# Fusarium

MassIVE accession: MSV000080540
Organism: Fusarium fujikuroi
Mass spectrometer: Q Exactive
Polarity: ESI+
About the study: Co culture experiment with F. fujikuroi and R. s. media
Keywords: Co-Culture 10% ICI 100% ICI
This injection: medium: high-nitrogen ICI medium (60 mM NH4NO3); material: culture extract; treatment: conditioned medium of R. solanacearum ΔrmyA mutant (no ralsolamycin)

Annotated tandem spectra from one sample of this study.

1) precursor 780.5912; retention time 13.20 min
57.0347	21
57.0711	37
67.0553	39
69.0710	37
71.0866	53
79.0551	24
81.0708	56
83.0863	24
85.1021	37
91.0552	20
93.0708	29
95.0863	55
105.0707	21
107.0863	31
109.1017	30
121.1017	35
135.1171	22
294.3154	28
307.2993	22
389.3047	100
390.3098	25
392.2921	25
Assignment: The ion is C45H83NO7P+. Likely class: Glycerophospholipids. (p = 0.96).
Peak formulas, by exact mass: 57.0347 C3H5O+ | 57.0711 C4H9+ | 67.0553 C5H7+ | 69.0710 C5H9+ | 71.0866 C5H11+ | 79.0551 C6H7+ | 81.0708 C6H9+ | 83.0863 C6H11+ | 85.1021 C6H13+ | 91.0552 C7H7+ | 93.0708 C7H9+ | 95.0863 C7H11+ | 105.0707 C8H9+ | 107.0863 C8H11+ | 109.1017 C8H13+ | 121.1017 C9H13+ | 135.1171 C10H15+ | 294.3154 C20H40N+ | 307.2993 C21H39O+ | 389.3047 C25H41O3+ | 392.2921 C20H43NO4P+

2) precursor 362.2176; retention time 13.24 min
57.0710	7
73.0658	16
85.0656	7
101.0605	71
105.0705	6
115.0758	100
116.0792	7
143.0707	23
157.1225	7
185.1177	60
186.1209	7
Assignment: Likely formula C17H28O7 ([M+NH4]+, ion C17H32NO7+). (p = 0.92).
Peak formulas, by exact mass: 57.0710 C4H9+ | 73.0658 C4H9O+ | 85.0656 C5H9O+ | 101.0605 C5H9O2+ | 105.0705 C8H9+ | 115.0758 C6H11O2+ | 157.1225 C9H17O2+ | 185.1177 C10H17O3+ loss of C7H15NO4

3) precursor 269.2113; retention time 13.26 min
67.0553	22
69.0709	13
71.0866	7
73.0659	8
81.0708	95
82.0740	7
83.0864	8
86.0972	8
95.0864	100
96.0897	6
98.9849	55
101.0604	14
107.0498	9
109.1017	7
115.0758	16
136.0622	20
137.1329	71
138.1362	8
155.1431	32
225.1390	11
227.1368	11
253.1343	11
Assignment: The ion is C16H29O3+. (p = 0.99).
Peak formulas, by exact mass: 67.0553 C5H7+ | 69.0709 C5H9+ | 71.0866 C5H11+ loss of C11H18O3 | 73.0659 C4H9O+ loss of C12H20O2 | 81.0708 C6H9+ loss of C10H20O3 | 83.0864 C6H11+ loss of C10H18O3 | 95.0864 C7H11+ loss of C9H18O3 | 101.0604 C5H9O2+ loss of C11H20O | 107.0498 C7H7O+ loss of C9H22O2 | 109.1017 C8H13+ loss of C8H16O3 | 115.0758 C6H11O2+ loss of C10H18O | 137.1329 C10H17+ loss of C6H12O3 | 155.1431 C10H19O+ loss of C6H10O2

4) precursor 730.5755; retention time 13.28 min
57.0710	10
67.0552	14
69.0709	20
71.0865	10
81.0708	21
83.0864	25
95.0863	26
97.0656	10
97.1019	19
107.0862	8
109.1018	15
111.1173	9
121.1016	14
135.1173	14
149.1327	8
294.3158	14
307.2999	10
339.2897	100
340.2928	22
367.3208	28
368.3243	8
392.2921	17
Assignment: The ion is C41H81NO7P+. Likely class: Glycerophospholipids. (p = 1.00).
Peak formulas, by exact mass: 57.0710 C4H9+ | 67.0552 C5H7+ | 69.0709 C5H9+ | 71.0865 C5H11+ | 81.0708 C6H9+ | 83.0864 C6H11+ | 95.0863 C7H11+ | 97.0656 C6H9O+ | 97.1019 C7H13+ | 107.0862 C8H11+ | 109.1018 C8H13+ | 111.1173 C8H15+ | 121.1016 C9H13+ | 135.1173 C10H15+ | 149.1327 C11H17+ | 294.3158 C20H40N+ | 307.2999 C21H39O+ | 339.2897 C21H39O3+ | 367.3208 C23H43O3+ | 392.2921 C20H43NO4P+

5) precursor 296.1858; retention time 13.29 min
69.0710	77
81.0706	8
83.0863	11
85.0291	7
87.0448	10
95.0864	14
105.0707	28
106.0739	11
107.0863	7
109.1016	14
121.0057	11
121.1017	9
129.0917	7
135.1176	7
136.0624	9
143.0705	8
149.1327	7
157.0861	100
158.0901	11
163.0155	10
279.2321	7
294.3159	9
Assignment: Likely formula C16H22O4 ([M+NH4]+, ion C16H26NO4+). (p = 0.94).
Peak formulas, by exact mass: 69.0710 C5H9+ | 81.0706 C6H9+ | 83.0863 C6H11+ | 85.0291 C4H5O2+ | 87.0448 C4H7O2+ | 95.0864 C7H11+ | 105.0707 C8H9+ loss of C8H17NO4 | 107.0863 C8H11+ loss of C8H15NO4 | 109.1016 C8H13+ loss of C8H13NO4 | 121.1017 C9H13+ loss of C7H13NO4 | 129.0917 C7H13O2+ loss of C9H13NO2 | 135.1176 C10H15+ loss of C6H11NO4 | 149.1327 C11H17+ loss of C5H9NO4 | 157.0861 C8H13O3+ loss of C8H13NO

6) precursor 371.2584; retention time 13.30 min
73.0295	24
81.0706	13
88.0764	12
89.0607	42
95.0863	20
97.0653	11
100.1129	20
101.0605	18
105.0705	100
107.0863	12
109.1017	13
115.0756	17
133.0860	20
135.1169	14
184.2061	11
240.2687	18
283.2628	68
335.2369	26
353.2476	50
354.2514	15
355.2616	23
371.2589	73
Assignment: The ion is C24H35O3+. May be an in-source fragment. (p = 0.99).
Peak formulas, by exact mass: 73.0295 C3H5O2+ | 81.0706 C6H9+ | 95.0863 C7H11+ | 97.0653 C6H9O+ | 101.0605 C5H9O2+ | 105.0705 C8H9+ | 107.0863 C8H11+ | 109.1017 C8H13+ | 115.0756 C6H11O2+ | 135.1169 C10H15+ | 335.2369 C24H31O+ loss of 2 H2O | 353.2476 C24H33O2+ loss of H2O | 371.2589 C24H35O3+ precursor

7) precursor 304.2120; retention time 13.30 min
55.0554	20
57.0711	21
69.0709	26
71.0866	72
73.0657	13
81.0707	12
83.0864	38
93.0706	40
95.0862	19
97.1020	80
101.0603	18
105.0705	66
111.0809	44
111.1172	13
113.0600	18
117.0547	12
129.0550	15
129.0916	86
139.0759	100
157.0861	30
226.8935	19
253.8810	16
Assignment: Likely formula C15H26O5 ([M+NH4]+, ion C15H30NO5+). (p = 0.96).
Peak formulas, by exact mass: 55.0554 C4H7+ | 57.0711 C4H9+ | 69.0709 C5H9+ | 71.0866 C5H11+ | 73.0657 C4H9O+ | 81.0707 C6H9+ | 83.0864 C6H11+ | 93.0706 C7H9+ | 95.0862 C7H11+ | 97.1020 C7H13+ | 101.0603 C5H9O2+ | 105.0705 C8H9+ loss of C7H21NO5 | 111.0809 C7H11O+ loss of C8H19NO4 | 111.1172 C8H15+ loss of C7H15NO5 | 113.0600 C6H9O2+ loss of C9H21NO3 | 117.0547 C5H9O3+ loss of C10H21NO2 | 129.0550 C6H9O3+ loss of C9H21NO2 | 129.0916 C7H13O2+ loss of C8H17NO3 | 139.0759 C8H11O2+ loss of C7H19NO3 | 157.0861 C8H13O3+ loss of C7H17NO2

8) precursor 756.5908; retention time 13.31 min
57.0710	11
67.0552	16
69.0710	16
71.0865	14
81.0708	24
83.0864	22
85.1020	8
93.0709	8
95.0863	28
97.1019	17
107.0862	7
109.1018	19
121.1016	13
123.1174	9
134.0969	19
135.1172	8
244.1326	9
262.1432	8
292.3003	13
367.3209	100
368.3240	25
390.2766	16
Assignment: Likely formula C43H82NO7P ([M+H]+, ion C43H83NO7P+). Likely class: Glycerophospholipids. (p = 0.98).
Peak formulas, by exact mass: 57.0710 C4H9+ | 67.0552 C5H7+ | 69.0710 C5H9+ | 71.0865 C5H11+ | 81.0708 C6H9+ | 83.0864 C6H11+ | 85.1020 C6H13+ | 93.0709 C7H9+ | 95.0863 C7H11+ | 97.1019 C7H13+ | 107.0862 C8H11+ | 109.1018 C8H13+ | 121.1016 C9H13+ | 123.1174 C9H15+ | 134.0969 C9H12N+ | 135.1172 C10H15+ | 262.1432 C15H20NO3+ | 292.3003 C20H38N+ | 367.3209 C23H43O3+ | 390.2766 C20H41NO4P+

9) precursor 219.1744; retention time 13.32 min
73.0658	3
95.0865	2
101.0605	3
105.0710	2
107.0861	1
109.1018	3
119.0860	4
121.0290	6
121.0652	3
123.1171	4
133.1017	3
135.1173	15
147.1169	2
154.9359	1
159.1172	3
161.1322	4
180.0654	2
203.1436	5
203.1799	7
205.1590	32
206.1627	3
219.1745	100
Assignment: The ion is C15H23O+. (p = 1.00).
Peak formulas, by exact mass: 73.0658 C4H9O+ loss of C11H14 | 95.0865 C7H11+ loss of C8H12O | 105.0710 C8H9+ loss of C7H14O | 107.0861 C8H11+ loss of C7H12O | 109.1018 C8H13+ loss of C7H10O | 119.0860 C9H11+ loss of C6H12O | 121.0652 C8H9O+ loss of C7H14 | 123.1171 C9H15+ loss of C6H8O | 133.1017 C10H13+ loss of C5H10O | 135.1173 C10H15+ loss of C5H8O | 147.1169 C11H15+ loss of C4H8O | 159.1172 C12H15+ loss of C3H8O | 161.1322 C12H17+ loss of C3H6O | 203.1436 C14H19O+ loss of CH4 | 205.1590 C14H21O+ loss of CH2 | 219.1745 C15H23O+ precursor
Possible structures for C15H24O2 [M+H-H2O]+ (probability): 2,6-di-tert-butyl-4-methoxyphenol, COc1cc(C(C)(C)C)c(O)c(C(C)(C)C)c1: 12% | 3,5-Di-tert-butyl-4-hydroxybenzyl alcohol, CC(C)(C)c1cc(CO)cc(C(C)(C)C)c1O: 10% | other: 78%

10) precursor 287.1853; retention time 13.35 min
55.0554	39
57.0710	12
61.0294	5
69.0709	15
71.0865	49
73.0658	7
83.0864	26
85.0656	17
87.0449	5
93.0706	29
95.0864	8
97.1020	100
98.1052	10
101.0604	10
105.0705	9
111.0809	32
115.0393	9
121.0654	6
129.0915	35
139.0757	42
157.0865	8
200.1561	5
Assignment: Likely formula C15H26O5 ([M+H]+, ion C15H27O5+). (p = 0.93).
Peak formulas, by exact mass: 55.0554 C4H7+ | 57.0710 C4H9+ | 61.0294 C2H5O2+ | 69.0709 C5H9+ | 71.0865 C5H11+ | 73.0658 C4H9O+ | 83.0864 C6H11+ | 85.0656 C5H9O+ | 87.0449 C4H7O2+ | 93.0706 C7H9+ loss of C8H18O5 | 95.0864 C7H11+ loss of C8H16O5 | 97.1020 C7H13+ loss of C8H14O5 | 101.0604 C5H9O2+ loss of C10H18O3 | 105.0705 C8H9+ loss of C7H18O5 | 111.0809 C7H11O+ loss of C8H16O4 | 115.0393 C5H7O3+ loss of C10H20O2 | 121.0654 C8H9O+ loss of C7H18O4 | 129.0915 C7H13O2+ loss of C8H14O3 | 139.0757 C8H11O2+ loss of C7H16O3 | 157.0865 C8H13O3+ loss of C7H14O2

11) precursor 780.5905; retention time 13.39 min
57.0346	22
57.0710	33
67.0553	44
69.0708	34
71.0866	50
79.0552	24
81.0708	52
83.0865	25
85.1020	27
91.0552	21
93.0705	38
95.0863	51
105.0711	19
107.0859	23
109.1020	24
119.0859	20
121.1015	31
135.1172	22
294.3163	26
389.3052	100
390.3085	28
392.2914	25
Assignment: The ion is C45H83NO7P+. Likely class: Glycerophospholipids. (p = 0.96).
Peak formulas, by exact mass: 57.0346 C3H5O+ | 57.0710 C4H9+ | 67.0553 C5H7+ | 69.0708 C5H9+ | 71.0866 C5H11+ | 79.0552 C6H7+ | 81.0708 C6H9+ | 83.0865 C6H11+ | 85.1020 C6H13+ | 91.0552 C7H7+ | 93.0705 C7H9+ | 95.0863 C7H11+ | 105.0711 C8H9+ | 107.0859 C8H11+ | 109.1020 C8H13+ | 119.0859 C9H11+ | 121.1015 C9H13+ | 135.1172 C10H15+ | 294.3163 C20H40N+ | 389.3052 C25H41O3+ | 392.2914 C20H43NO4P+

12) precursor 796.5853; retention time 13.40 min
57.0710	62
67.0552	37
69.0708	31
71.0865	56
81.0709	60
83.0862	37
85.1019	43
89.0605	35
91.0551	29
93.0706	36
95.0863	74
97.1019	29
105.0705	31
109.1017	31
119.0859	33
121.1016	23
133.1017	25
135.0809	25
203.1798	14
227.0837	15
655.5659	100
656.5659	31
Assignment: phosphatidylethanolamine; PE 40:4; C45H82NO8P; [M+H]+. Sum composition; the individual chains are not resolved.
Peak formulas, by exact mass: 57.0710 C4H9+ | 67.0552 C5H7+ | 69.0708 C5H9+ | 71.0865 C5H11+ | 81.0709 C6H9+ | 83.0862 C6H11+ | 85.1019 C6H13+ | 91.0551 C7H7+ | 93.0706 C7H9+ | 95.0863 C7H11+ | 97.1019 C7H13+ | 105.0705 C8H9+ | 109.1017 C8H13+ | 119.0859 C9H11+ | 121.1016 C9H13+ | 133.1017 C10H13+ | 135.0809 C9H11O+ | 203.1798 C15H23+ | 227.0837 C11H16O3P+ | 655.5659 C43H75O4+ loss of C2H8NO4P | 656.5659 C42H74NO4+ loss of C3H9O4P

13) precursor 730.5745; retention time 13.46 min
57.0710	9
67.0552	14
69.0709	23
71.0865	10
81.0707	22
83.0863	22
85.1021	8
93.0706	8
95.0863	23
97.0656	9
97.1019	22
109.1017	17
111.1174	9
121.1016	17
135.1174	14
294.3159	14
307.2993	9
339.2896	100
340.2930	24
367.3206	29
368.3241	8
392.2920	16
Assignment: The ion is C41H81NO7P+. (p = 1.00).
Peak formulas, by exact mass: 57.0710 C4H9+ | 67.0552 C5H7+ | 69.0709 C5H9+ | 71.0865 C5H11+ | 81.0707 C6H9+ | 83.0863 C6H11+ | 85.1021 C6H13+ | 93.0706 C7H9+ | 95.0863 C7H11+ | 97.0656 C6H9O+ | 97.1019 C7H13+ | 109.1017 C8H13+ | 111.1174 C8H15+ | 121.1016 C9H13+ | 135.1174 C10H15+ | 294.3159 C20H40N+ | 307.2993 C21H39O+ | 339.2896 C21H39O3+ | 367.3206 C23H43O3+ | 392.2920 C20H43NO4P+

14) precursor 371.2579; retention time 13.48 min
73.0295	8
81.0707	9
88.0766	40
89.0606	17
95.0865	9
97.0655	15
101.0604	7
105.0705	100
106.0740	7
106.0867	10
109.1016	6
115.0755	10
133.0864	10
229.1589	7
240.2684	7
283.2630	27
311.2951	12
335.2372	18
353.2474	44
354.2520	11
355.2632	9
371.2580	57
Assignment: The ion is C24H35O3+. (p = 0.97).
Peak formulas, by exact mass: 73.0295 C3H5O2+ | 81.0707 C6H9+ | 95.0865 C7H11+ | 97.0655 C6H9O+ | 101.0604 C5H9O2+ | 105.0705 C8H9+ | 109.1016 C8H13+ | 115.0755 C6H11O2+ | 229.1589 C16H21O+ loss of C8H14O2 | 335.2372 C24H31O+ loss of 2 H2O | 353.2474 C24H33O2+ loss of H2O | 371.2580 C24H35O3+ precursor

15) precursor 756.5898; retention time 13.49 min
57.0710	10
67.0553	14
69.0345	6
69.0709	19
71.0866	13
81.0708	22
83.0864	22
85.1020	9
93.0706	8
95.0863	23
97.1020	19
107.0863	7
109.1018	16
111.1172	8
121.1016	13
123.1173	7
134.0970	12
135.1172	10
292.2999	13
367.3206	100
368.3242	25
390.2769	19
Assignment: Likely formula C43H82NO7P ([M+H]+, ion C43H83NO7P+). (p = 0.98).
Peak formulas, by exact mass: 57.0710 C4H9+ | 67.0553 C5H7+ | 69.0345 C4H5O+ | 69.0709 C5H9+ | 71.0866 C5H11+ | 81.0708 C6H9+ | 83.0864 C6H11+ | 85.1020 C6H13+ | 93.0706 C7H9+ | 95.0863 C7H11+ | 97.1020 C7H13+ | 107.0863 C8H11+ | 109.1018 C8H13+ | 111.1172 C8H15+ | 121.1016 C9H13+ | 123.1173 C9H15+ | 134.0970 C9H12N+ | 135.1172 C10H15+ | 292.2999 C20H38N+ | 367.3206 C23H43O3+ | 390.2769 C20H41NO4P+

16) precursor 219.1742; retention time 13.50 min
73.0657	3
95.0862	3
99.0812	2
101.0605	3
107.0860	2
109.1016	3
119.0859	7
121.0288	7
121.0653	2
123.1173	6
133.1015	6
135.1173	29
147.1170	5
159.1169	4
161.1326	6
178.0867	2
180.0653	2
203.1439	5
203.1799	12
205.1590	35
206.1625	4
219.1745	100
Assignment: The ion is C15H23O+. (p = 1.00).
Peak formulas, by exact mass: 73.0657 C4H9O+ loss of C11H14 | 95.0862 C7H11+ loss of C8H12O | 99.0812 C6H11O+ loss of C9H12 | 107.0860 C8H11+ loss of C7H12O | 109.1016 C8H13+ loss of C7H10O | 119.0859 C9H11+ loss of C6H12O | 121.0653 C8H9O+ loss of C7H14 | 123.1173 C9H15+ loss of C6H8O | 133.1015 C10H13+ loss of C5H10O | 135.1173 C10H15+ loss of C5H8O | 147.1170 C11H15+ loss of C4H8O | 159.1169 C12H15+ loss of C3H8O | 161.1326 C12H17+ loss of C3H6O | 203.1439 C14H19O+ loss of CH4 | 205.1590 C14H21O+ loss of CH2 | 219.1745 C15H23O+ precursor

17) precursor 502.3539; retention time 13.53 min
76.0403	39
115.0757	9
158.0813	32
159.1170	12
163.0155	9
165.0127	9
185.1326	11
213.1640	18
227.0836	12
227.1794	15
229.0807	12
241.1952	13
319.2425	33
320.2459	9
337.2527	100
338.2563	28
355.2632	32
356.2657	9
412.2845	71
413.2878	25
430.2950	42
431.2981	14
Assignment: The ion is C30H48NO5+. (p = 0.91).
Peak formulas, by exact mass: 76.0403 C2H6NO2+ | 115.0757 C6H11O2+ | 158.0813 C7H12NO3+ | 159.1170 C12H15+ | 185.1326 C14H17+ | 213.1640 C16H21+ | 227.1794 C17H23+ | 241.1952 C18H25+ | 337.2527 C24H33O+ loss of C6H15NO4 | 355.2632 C24H35O2+ loss of C6H13NO3 | 412.2845 C26H38NO3+ loss of C4H10O2 | 430.2950 C26H40NO4+ loss of C4H8O

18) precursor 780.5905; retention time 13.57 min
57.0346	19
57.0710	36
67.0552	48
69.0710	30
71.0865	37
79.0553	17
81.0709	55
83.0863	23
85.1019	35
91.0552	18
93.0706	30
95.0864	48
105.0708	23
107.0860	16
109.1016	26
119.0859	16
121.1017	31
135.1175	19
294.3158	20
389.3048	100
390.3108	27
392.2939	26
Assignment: The ion is C45H83NO7P+. Likely class: Glycerophospholipids. (p = 0.96).
Peak formulas, by exact mass: 57.0346 C3H5O+ | 57.0710 C4H9+ | 67.0552 C5H7+ | 69.0710 C5H9+ | 71.0865 C5H11+ | 79.0553 C6H7+ | 81.0709 C6H9+ | 83.0863 C6H11+ | 85.1019 C6H13+ | 91.0552 C7H7+ | 93.0706 C7H9+ | 95.0864 C7H11+ | 105.0708 C8H9+ | 107.0860 C8H11+ | 109.1016 C8H13+ | 119.0859 C9H11+ | 121.1017 C9H13+ | 135.1175 C10H15+ | 294.3158 C20H40N+ | 389.3048 C25H41O3+

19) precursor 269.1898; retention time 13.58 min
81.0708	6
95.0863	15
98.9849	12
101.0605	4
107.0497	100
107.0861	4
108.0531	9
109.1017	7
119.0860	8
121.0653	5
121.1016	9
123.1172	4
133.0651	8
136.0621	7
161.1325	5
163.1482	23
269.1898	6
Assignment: The ion is C19H25O+. (p = 0.99).
Peak formulas, by exact mass: 81.0708 C6H9+ loss of C13H16O | 95.0863 C7H11+ loss of C12H14O | 107.0497 C7H7O+ loss of C12H18 | 107.0861 C8H11+ loss of C11H14O | 109.1017 C8H13+ loss of C11H12O | 119.0860 C9H11+ loss of C10H14O | 121.0653 C8H9O+ loss of C11H16 | 121.1016 C9H13+ loss of C10H12O | 123.1172 C9H15+ loss of C10H10O | 133.0651 C9H9O+ loss of C10H16 | 161.1325 C12H17+ loss of C7H8O | 163.1482 C12H19+ loss of C7H6O | 269.1898 C19H25O+ precursor

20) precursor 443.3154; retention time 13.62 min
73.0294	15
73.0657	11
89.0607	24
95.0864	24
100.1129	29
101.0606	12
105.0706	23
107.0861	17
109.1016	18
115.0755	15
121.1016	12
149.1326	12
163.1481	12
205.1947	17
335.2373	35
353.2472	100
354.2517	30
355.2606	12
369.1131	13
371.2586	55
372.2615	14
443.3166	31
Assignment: The ion is C28H43O4+. Likely class: Steroids and steroid derivatives. (p = 0.94).
Peak formulas, by exact mass: 73.0294 C3H5O2+ | 73.0657 C4H9O+ | 95.0864 C7H11+ | 101.0606 C5H9O2+ | 105.0706 C8H9+ | 107.0861 C8H11+ | 109.1016 C8H13+ | 115.0755 C6H11O2+ | 121.1016 C9H13+ | 149.1326 C11H17+ | 163.1481 C12H19+ | 205.1947 C15H25+ | 353.2472 C24H33O2+ loss of C4H10O2 | 371.2586 C24H35O3+ loss of C4H8O | 443.3166 C28H43O4+ precursor

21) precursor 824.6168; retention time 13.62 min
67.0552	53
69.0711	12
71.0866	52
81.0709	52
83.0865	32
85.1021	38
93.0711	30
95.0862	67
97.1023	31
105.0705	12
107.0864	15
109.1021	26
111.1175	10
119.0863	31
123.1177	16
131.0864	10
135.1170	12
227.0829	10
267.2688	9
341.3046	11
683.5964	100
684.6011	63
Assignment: Lipid: PE 42:4 (C47H86NO8P, [M+H]+).
Peak formulas, by exact mass: 67.0552 C5H7+ | 69.0711 C5H9+ | 71.0866 C5H11+ | 81.0709 C6H9+ | 83.0865 C6H11+ | 85.1021 C6H13+ | 93.0711 C7H9+ | 95.0862 C7H11+ | 97.1023 C7H13+ | 105.0705 C8H9+ | 107.0864 C8H11+ | 109.1021 C8H13+ | 111.1175 C8H15+ | 119.0863 C9H11+ | 123.1177 C9H15+ | 131.0864 C10H11+ | 135.1170 C10H15+ | 227.0829 C11H16O3P+ | 267.2688 C18H35O+ | 341.3046 C21H41O3+ | 683.5964 C45H79O4+ loss of C2H8NO4P

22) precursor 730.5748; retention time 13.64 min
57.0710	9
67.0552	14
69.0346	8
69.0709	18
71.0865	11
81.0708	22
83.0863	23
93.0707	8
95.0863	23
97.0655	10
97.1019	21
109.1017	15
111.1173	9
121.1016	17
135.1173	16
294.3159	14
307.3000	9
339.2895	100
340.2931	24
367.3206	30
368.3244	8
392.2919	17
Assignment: The ion is C41H81NO7P+. (p = 1.00).
Peak formulas, by exact mass: 57.0710 C4H9+ | 67.0552 C5H7+ | 69.0346 C4H5O+ | 69.0709 C5H9+ | 71.0865 C5H11+ | 81.0708 C6H9+ | 83.0863 C6H11+ | 93.0707 C7H9+ | 95.0863 C7H11+ | 97.0655 C6H9O+ | 97.1019 C7H13+ | 109.1017 C8H13+ | 111.1173 C8H15+ | 121.1016 C9H13+ | 135.1173 C10H15+ | 294.3159 C20H40N+ | 307.3000 C21H39O+ | 339.2895 C21H39O3+ | 367.3206 C23H43O3+ | 392.2919 C20H43NO4P+

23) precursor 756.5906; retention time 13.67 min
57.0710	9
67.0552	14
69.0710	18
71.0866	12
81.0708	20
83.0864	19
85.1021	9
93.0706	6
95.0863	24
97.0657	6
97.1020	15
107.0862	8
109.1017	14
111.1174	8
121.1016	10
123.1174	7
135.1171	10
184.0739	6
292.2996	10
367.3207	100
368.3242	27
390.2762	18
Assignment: Likely formula C43H82NO7P ([M+H]+, ion C43H83NO7P+). (p = 0.98).
Peak formulas, by exact mass: 57.0710 C4H9+ | 67.0552 C5H7+ | 69.0710 C5H9+ | 71.0866 C5H11+ | 81.0708 C6H9+ | 83.0864 C6H11+ | 85.1021 C6H13+ | 93.0706 C7H9+ | 95.0863 C7H11+ | 97.0657 C6H9O+ | 97.1020 C7H13+ | 107.0862 C8H11+ | 109.1017 C8H13+ | 111.1174 C8H15+ | 121.1016 C9H13+ | 123.1174 C9H15+ | 135.1171 C10H15+ | 184.0739 C5H15NO4P+ | 292.2996 C20H38N+ | 367.3207 C23H43O3+ | 390.2762 C20H41NO4P+

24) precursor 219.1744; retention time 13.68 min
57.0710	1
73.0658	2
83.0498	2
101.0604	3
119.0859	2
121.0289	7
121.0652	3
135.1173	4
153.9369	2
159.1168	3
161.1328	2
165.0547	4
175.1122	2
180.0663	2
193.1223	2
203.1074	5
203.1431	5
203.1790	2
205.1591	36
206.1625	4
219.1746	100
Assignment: The ion is C15H23O+. (p = 1.00).
Peak formulas, by exact mass: 57.0710 C4H9+ loss of C11H14O | 73.0658 C4H9O+ loss of C11H14 | 83.0498 C5H7O+ loss of C10H16 | 119.0859 C9H11+ loss of C6H12O | 121.0652 C8H9O+ loss of C7H14 | 135.1173 C10H15+ loss of C5H8O | 159.1168 C12H15+ loss of C3H8O | 161.1328 C12H17+ loss of C3H6O | 175.1122 C12H15O+ loss of C3H8 | 203.1431 C14H19O+ loss of CH4 | 205.1591 C14H21O+ loss of CH2 | 219.1746 C15H23O+ precursor
Possible structures for C15H24O2 [M+H-H2O]+ (probability): 2,6-di-tert-butyl-4-methoxyphenol, COc1cc(C(C)(C)C)c(O)c(C(C)(C)C)c1: 12% | 3,5-Di-tert-butyl-4-hydroxybenzyl alcohol, CC(C)(C)c1cc(CO)cc(C(C)(C)C)c1O: 10% | other: 78%

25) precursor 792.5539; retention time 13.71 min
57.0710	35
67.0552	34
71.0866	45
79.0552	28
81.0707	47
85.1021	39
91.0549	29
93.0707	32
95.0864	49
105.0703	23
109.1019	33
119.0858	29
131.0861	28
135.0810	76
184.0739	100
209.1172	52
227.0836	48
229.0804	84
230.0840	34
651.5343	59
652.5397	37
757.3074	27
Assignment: The ion is C45H79NO8P+. Likely class: Glycerophospholipids. (p = 0.98).
Peak formulas, by exact mass: 57.0710 C4H9+ | 67.0552 C5H7+ | 71.0866 C5H11+ | 79.0552 C6H7+ | 81.0707 C6H9+ | 85.1021 C6H13+ | 91.0549 C7H7+ | 93.0707 C7H9+ | 95.0864 C7H11+ | 105.0703 C8H9+ | 109.1019 C8H13+ | 119.0858 C9H11+ | 131.0861 C10H11+ | 135.0810 C9H11O+ | 184.0739 C5H15NO4P+ | 209.1172 C12H17O3+ | 227.0836 C11H16O3P+
